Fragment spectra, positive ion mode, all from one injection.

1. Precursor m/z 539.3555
62.9328;26
181.0472;999 [C7H10NaO4+]
219.8831;30
381.2979;441 [C21H42NaO4+]
495.2620;46
507.3279;123
539.3587;128 [C28H52NaO8+ (precursor)]
What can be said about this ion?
Composition C28H52NaO8+; not identified further. Confidence 0.94. RT = 376 s

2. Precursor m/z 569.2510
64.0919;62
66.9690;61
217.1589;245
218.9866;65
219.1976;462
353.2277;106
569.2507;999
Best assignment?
Not annotated. RT = 362 s

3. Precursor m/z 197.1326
55.0549;52 [C4H7+]
142.0775;21
143.0848;21
155.0855;603 [C12H11+]
156.0935;121 [C12H12+•]
157.1010;21
167.0861;28 [C13H11+]
169.1012;241 [C13H13+]
182.1091;257 [C14H14+•]
197.1325;999 [C15H17+ (precursor)]
Best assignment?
Composition C15H17+; not identified further. Confidence 1.00. RT = 351 s

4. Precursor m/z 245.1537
70.0658;46
120.0810;51
143.0856;65 [C11H11+]
157.1009;132 [C12H13+]
171.0805;58 [C12H11O+]
171.1167;325 [C13H15+]
185.1324;145 [C14H17+]
203.1067;42 [C13H15O2+]
213.1272;999 [C15H17O+]
245.1532;145 [C16H21O2+ (precursor)]
What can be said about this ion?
Composition C16H21O2+; not identified further. Confidence 0.99. RT = 350 s

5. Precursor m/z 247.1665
124.0871;999 [C6H10N3+]
148.0865;33
165.1138;40 [C8H13N4+]
218.7677;105
What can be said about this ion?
Composition C12H19N6+; not identified further. Confidence 0.98. RT = 388 s

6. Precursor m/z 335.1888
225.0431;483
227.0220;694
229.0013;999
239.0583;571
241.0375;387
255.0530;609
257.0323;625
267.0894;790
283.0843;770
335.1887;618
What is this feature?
Unassigned. RT = 369 s

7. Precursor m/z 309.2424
69.0704;265 [C5H9+]
83.0861;176 [C6H11+]
97.0650;335 [C6H9O+]
99.0808;144 [C6H11O+]
111.0806;267 [C7H11O+]
121.1014;175 [C9H13+]
123.1171;375 [C9H15+]
137.1328;241 [C10H17+]
157.0861;999 [C8H13O3+]
239.0061;314
Identity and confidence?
Composition C19H33O3+; not identified further. Confidence 0.99. RT = 350 s

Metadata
The study covers: Botrytis cinerea, Bacillus subtilis
Instrument: Q Exactive HF
This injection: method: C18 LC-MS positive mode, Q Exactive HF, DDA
Data set: Botrytis-Bacillus - Interaction
MassIVE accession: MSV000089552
